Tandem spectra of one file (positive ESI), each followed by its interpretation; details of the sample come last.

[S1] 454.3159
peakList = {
    105.0686: (6, "C8H9+"),
    107.0840: 3,
    109.1004: 2,
    119.0872: 2,
    319.2402: 2,
    337.2527: (5, "C24H33O+"),
    355.2620: (100, "C24H35O2+ (CH9NO4 lost)"),
    356.2664: 22,
    357.2679: 4,
    373.2732: (13, "C24H37O3+ (CH7NO3 lost)"),
    374.2719: 3,
    401.2676: (45, "C25H37O4+ (2 H2O + NH3 lost)"),
    402.2728: 9,
    403.2700: 2,
    454.3152: (12, "C25H44NO6+ precursor")
}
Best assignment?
C25H44NO6+; most likely C25H40O6 as [M+NH4]+. No structure assigned. Observed at 19.4 min.
Structure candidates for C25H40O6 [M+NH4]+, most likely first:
- CC(CCC(=O)O)C1CCC2C3C(O)CC4CC(OC=O)CCC4(C)C3CC(O)C12C (in silico), p=8%
- CC(CC(C(=O)O)C(=O)O)C1CCC2C3CCC4CC(O)CCC4(C)C3CC(O)C12C, p=6%
- other, p=86%

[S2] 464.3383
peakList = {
    105.0685: 2,
    107.0832: (5, "C8H11+"),
    121.1032: 2,
    318.2020: 3,
    321.2542: (10, "C24H33+"),
    337.2451: 2,
    339.2657: (21, "C24H35O+"),
    340.2692: 4,
    353.2474: 3,
    371.2591: 3,
    410.3056: 2,
    428.3149: (100, "C27H42NO3+ (2 H2O lost)"),
    429.3214: 19,
    430.3272: 4,
    446.3257: 4
}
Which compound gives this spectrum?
The ion is C27H46NO5+. Observed at 19.5 min.

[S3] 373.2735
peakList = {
    91.0535: (5, "C7H7+"),
    105.0737: 10,
    107.0778: 4,
    121.1028: 6,
    131.0868: 4,
    143.0811: 4,
    235.1433: 3,
    257.1935: 3,
    268.2590: 3,
    275.2280: 4,
    335.2368: 6,
    337.2522: (25, "C24H33O+ (2 H2O lost)"),
    338.2561: 8,
    353.2436: 8,
    355.2625: (100, "C24H35O2+ (H2O lost)"),
    356.2697: 36,
    371.2532: 4,
    373.2698: (35, "C24H37O3+ precursor")
}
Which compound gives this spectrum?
The ion is C24H37O3+. Observed at 19.3 min.

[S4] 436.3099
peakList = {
    105.0670: 5,
    121.0728: 3,
    309.1853: 3,
    333.2207: (12, "C24H29O+"),
    334.2267: 4,
    351.2321: (39, "C24H31O2+ (CH11NO3 lost)"),
    352.2352: 10,
    365.2760: 6,
    369.2412: (91, "C24H33O3+ (CH9NO2 lost)"),
    370.2446: 24,
    371.2548: (7, "C24H35O3+ (CH7NO2 lost)"),
    383.2646: 36,
    384.2629: 8,
    385.2672: 7,
    401.2664: (100, "C25H37O4+ (H2O + NH3 lost)"),
    402.2683: 20,
    403.2829: 4,
    436.3063: (11, "C25H42NO5+ precursor")
}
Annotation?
The ion is C25H42NO5+. Class: Steroids and steroid derivatives. Observed at 19.1 min.

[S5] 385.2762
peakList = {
    105.0652: 6,
    107.0834: (8, "C8H11+"),
    119.0841: (4, "C9H11+"),
    121.0914: 3,
    133.1016: (2, "C10H13+"),
    265.1930: (5, "C20H25+"),
    283.2078: 6,
    289.2244: 8,
    311.1878: 4,
    317.2265: (3, "C24H29+ (CH8O3 lost)"),
    335.2350: (16, "C24H31O+ (CH6O2 lost)"),
    336.2414: 5,
    353.2431: (14, "C24H33O2+ (CH4O lost)"),
    354.2588: 3,
    367.2615: (19, "C25H35O2+ (H2O lost)"),
    368.2757: 4,
    369.2614: 3,
    385.2743: (100, "C25H37O3+ precursor")
}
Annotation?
The ion is C25H37O3+. Observed at 20.6 min.

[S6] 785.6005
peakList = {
    321.2557: 2,
    339.2675: (5, "C24H35O+"),
    340.2714: 2,
    357.2792: (100, "C24H37O2+"),
    358.2815: 36,
    359.2863: 5,
    375.2888: (22, "C24H39O3+"),
    376.2914: 8,
    767.5796: 2,
    768.5860: 3,
    785.5901: (8, "C48H81O8+ precursor")
}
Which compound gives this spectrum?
The ion is C48H81O8+. Class: Steroids and steroid derivatives. Observed at 20.3 min.
Structure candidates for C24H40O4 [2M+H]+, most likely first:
- ChenoDeoxyCholic acid, CC(CCC(=O)O)C1CCC2C3C(O)CC4CC(O)CCC4(C)C3CCC12C, p=30%
- Hyodeoxycholic acid, CC(CCC(=O)O)C1CCC2C3CC(O)C4CC(O)CCC4(C)C3CCC12C, p=6%
- other, p=64%

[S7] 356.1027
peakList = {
    155.0571: 3,
    255.0938: 8,
    256.0930: 5,
    265.0738: 6,
    281.0956: 27,
    282.0977: 22,
    283.0927: 14,
    284.0980: 4,
    285.2061: 3,
    293.0877: 4,
    310.0972: (70, "C20H12N3O+ (CH2O2 lost)"),
    311.0980: 13,
    328.1093: (32, "C20H14N3O2+ (CO lost)"),
    329.1054: 8,
    338.0886: (16, "C21H12N3O2+ (H2O lost)"),
    339.0905: 6,
    351.1313: 3,
    356.1041: (100, "C21H14N3O3+ precursor")
}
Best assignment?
C21H14N3O3+; most likely C21H13N3O3 as [M+H]+. No structure assigned. Observed at 19.0 min.
Structure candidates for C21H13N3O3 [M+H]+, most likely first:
- O=C(O)c1cc2c([nH]c3ccccc32)c(=O)c(-c2c[nH]c3ccccc23)n1, p=33%
- Pityriacitrin B, O=C(O)c1cc2c([nH]c3ccccc32)c(C(=O)c2c[nH]c3ccccc23)n1, p=4%
- other, p=63%

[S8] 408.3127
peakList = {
    105.0692: (5, "C8H9+"),
    107.0835: (5, "C8H11+"),
    119.0849: (4, "C9H11+"),
    319.2432: 4,
    337.2519: (31, "C24H33O+ (H9NO3 lost)"),
    338.2546: 9,
    355.2640: (100, "C24H35O2+ (2 H2O + NH3 lost)"),
    356.2674: 24,
    357.2743: 4,
    373.2738: (41, "C24H37O3+ (H2O + NH3 lost)"),
    374.2768: 10,
    408.3120: (6, "C24H42NO4+ precursor")
}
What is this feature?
The ion is C24H42NO4+. Observed at 20.5 min.

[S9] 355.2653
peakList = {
    105.0688: (13, "C8H9+"),
    106.0731: 5,
    107.0808: 13,
    119.0841: (5, "C9H11+"),
    121.0874: 5,
    131.0845: (7, "C10H11+"),
    283.2403: (32, "C21H31+ (C3H4O2 lost)"),
    284.2514: 6,
    285.2153: 5,
    293.2247: (4, "C22H29+ (C2H6O2 lost)"),
    301.2497: (9, "C21H33O+ (C3H2O lost)"),
    302.2609: 5,
    311.2360: (10, "C22H31O+ (C2H4O lost)"),
    313.2112: (4, "C21H29O2+ (C3H6 lost)"),
    319.2399: (11, "C24H31+ (2 H2O lost)"),
    337.2495: (56, "C24H33O+ (H2O lost)"),
    338.2550: 18,
    355.2622: (100, "C24H35O2+ precursor")
}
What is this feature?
The ion is C24H35O2+. Possibly formed in the source. Observed at 20.5 min.

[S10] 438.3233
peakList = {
    105.0697: 2,
    119.0843: 2,
    335.2369: (7, "C24H31O+"),
    353.2480: (11, "C24H33O2+ (CH11NO3 lost)"),
    367.2634: (9, "C25H35O2+ (H9NO3 lost)"),
    385.2743: (100, "C25H37O3+ (2 H2O + NH3 lost)"),
    386.2762: 23,
    387.2823: 3,
    403.2762: 3,
    438.3200: (7, "C25H44NO5+ precursor")
}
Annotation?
The ion is C25H44NO5+. Observed at 20.6 min.

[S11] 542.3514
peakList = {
    101.0560: 5,
    105.0749: 3,
    119.0842: 3,
    265.1921: 2,
    335.2372: (7, "C24H31O+"),
    336.2477: 2,
    353.2467: (28, "C24H33O2+"),
    354.2527: 7,
    355.2626: (22, "C24H35O2+"),
    356.2667: 4,
    371.2573: (100, "C24H35O3+"),
    372.2608: 30,
    373.2722: (25, "C24H37O3+"),
    374.2793: 4,
    527.4030: 6
}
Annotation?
C32H48NO6+; most likely C32H44O6 as [M+NH4]+. No structure assigned. Observed at 19.9 min.

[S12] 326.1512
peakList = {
    140.0508: 5,
    167.0627: 4,
    280.1432: (100, "C17H18N3O+ (CH2O2 lost)"),
    281.1513: 22,
    326.1491: (31, "C18H20N3O3+ precursor")
}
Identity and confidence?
C18H20N3O3+; most likely C18H19N3O3 as [M+H]+. No structure assigned. Observed at 19.9 min.
Structure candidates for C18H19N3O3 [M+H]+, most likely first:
- CC(C)CC(NC(=O)c1cc2c(cn1)[nH]c1ccccc12)C(=O)O, p=9%
- CCC(C)C(NC(=O)c1cc2c(cn1)[nH]c1ccccc12)C(=O)O, p=5%
- other, p=86%

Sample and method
Sample origin: Streptomyces
MS platform: micrOTOF-Q II
Preparation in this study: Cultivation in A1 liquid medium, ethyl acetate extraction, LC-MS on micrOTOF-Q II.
Strain: BRB-033
Method: micrOTOF-Q II
Material: bacterial culture extract
Medium: A1 liquid medium
Extract: ethyl acetate
Dataset: Marine Bacteria from Sao / Brazil
